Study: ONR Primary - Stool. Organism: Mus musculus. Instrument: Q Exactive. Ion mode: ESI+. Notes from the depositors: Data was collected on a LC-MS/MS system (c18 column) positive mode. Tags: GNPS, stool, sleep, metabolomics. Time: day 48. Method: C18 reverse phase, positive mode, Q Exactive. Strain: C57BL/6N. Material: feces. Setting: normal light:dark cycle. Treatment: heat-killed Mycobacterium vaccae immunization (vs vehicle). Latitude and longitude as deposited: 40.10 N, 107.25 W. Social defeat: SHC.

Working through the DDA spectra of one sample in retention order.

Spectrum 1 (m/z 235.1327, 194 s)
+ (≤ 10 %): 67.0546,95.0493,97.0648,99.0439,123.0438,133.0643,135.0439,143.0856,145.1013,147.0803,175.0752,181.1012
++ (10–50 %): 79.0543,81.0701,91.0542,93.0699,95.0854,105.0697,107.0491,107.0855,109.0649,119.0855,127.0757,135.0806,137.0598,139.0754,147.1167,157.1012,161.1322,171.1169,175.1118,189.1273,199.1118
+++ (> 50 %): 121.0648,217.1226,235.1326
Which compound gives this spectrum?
Composition C14H19O3+; not identified further. Confidence 1.00.
Assigned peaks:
- 79.0543 C6H7+
- 81.0701 C6H9+
- 91.0542 C7H7+
- 93.0699 C7H9+
- 95.0493 C6H7O+
- 95.0854 C7H11+
- 97.0648 C6H9O+
- 99.0439 C5H7O2+
- 105.0697 C8H9+
- 107.0491 C7H7O+
- 107.0855 C8H11+
- 109.0649 C7H9O+
- 119.0855 C9H11+
- 121.0648 C8H9O+
- 123.0438 C7H7O2+
- 127.0757 C7H11O2+
- 133.0643 C9H9O+
- 135.0439 C8H7O2+
- 135.0806 C9H11O+
- 137.0598 C8H9O2+
- 139.0754 C8H11O2+
- 143.0856 C11H11+
- 145.1013 C11H13+
- 147.0803 C10H11O+
- 147.1167 C11H15+
- 157.1012 C12H13+
- 161.1322 C12H17+
- 171.1169 C13H15+
- 175.0752 C11H11O2+
- 175.1118 C12H15O+
- 181.1012 C14H13+
- 189.1273 C13H17O+
- 199.1118 C14H15O+
- 217.1226 C14H17O2+
- 235.1326 C14H19O3+ precursor

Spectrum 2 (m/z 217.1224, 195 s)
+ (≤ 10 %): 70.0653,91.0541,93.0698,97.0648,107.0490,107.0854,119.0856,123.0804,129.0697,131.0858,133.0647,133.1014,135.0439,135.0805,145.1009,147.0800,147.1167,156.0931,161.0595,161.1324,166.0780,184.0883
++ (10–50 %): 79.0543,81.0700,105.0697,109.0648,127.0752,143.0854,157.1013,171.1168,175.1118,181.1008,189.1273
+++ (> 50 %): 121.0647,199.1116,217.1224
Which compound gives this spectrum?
Composition C14H17O2+; not identified further. Confidence 0.99.
Assigned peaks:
- 79.0543 C6H7+
- 81.0700 C6H9+
- 91.0541 C7H7+
- 93.0698 C7H9+
- 97.0648 C6H9O+
- 105.0697 C8H9+
- 107.0490 C7H7O+
- 107.0854 C8H11+
- 109.0648 C7H9O+
- 119.0856 C9H11+
- 121.0647 C8H9O+
- 123.0804 C8H11O+
- 127.0752 C7H11O2+
- 129.0697 C10H9+
- 131.0858 C10H11+
- 133.0647 C9H9O+
- 133.1014 C10H13+
- 135.0439 C8H7O2+
- 135.0805 C9H11O+
- 143.0854 C11H11+
- 145.1009 C11H13+
- 147.0800 C10H11O+
- 147.1167 C11H15+
- 157.1013 C12H13+
- 161.0595 C10H9O2+
- 161.1324 C12H17+
- 171.1168 C13H15+
- 175.1118 C12H15O+
- 181.1008 C14H13+
- 189.1273 C13H17O+
- 199.1116 C14H15O+
- 217.1224 C14H17O2+ precursor

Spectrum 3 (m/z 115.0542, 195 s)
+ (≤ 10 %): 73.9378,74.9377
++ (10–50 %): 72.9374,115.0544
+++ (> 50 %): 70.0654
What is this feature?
No confident match or formula.

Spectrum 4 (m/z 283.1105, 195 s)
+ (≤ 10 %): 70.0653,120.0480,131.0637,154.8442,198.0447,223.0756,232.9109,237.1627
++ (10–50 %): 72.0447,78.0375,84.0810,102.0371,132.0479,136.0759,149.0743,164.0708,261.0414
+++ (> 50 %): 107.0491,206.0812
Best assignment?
Likely formula C13H18N2O3S ([M+H]+, ion C13H19N2O3S+). Confidence 0.98.
Assigned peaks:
- 70.0653 C4H8N+
- 72.0447 C3H6NO+
- 78.0375 C2H8NS+
- 84.0810 C5H10N+
- 102.0371 C4H8NS+
- 107.0491 C7H7O+
- 120.0480 C4H10NOS+
- 131.0637 C5H11N2S+
- 132.0479 C5H10NOS+
- 136.0759 C8H10NO+
- 149.0743 C5H13N2OS+
- 164.0708 C9H10NO2+
- 206.0812 C11H12NO3+
Chance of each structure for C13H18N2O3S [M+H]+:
- 0.12 O=C(CCN=C(O)Cc1ccc(O)cc1)NCCS (in silico)
- 0.88 other

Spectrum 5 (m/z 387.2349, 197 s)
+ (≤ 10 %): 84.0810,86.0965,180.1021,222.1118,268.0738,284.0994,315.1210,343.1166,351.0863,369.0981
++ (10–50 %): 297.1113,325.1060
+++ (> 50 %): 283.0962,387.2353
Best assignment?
Unknown.
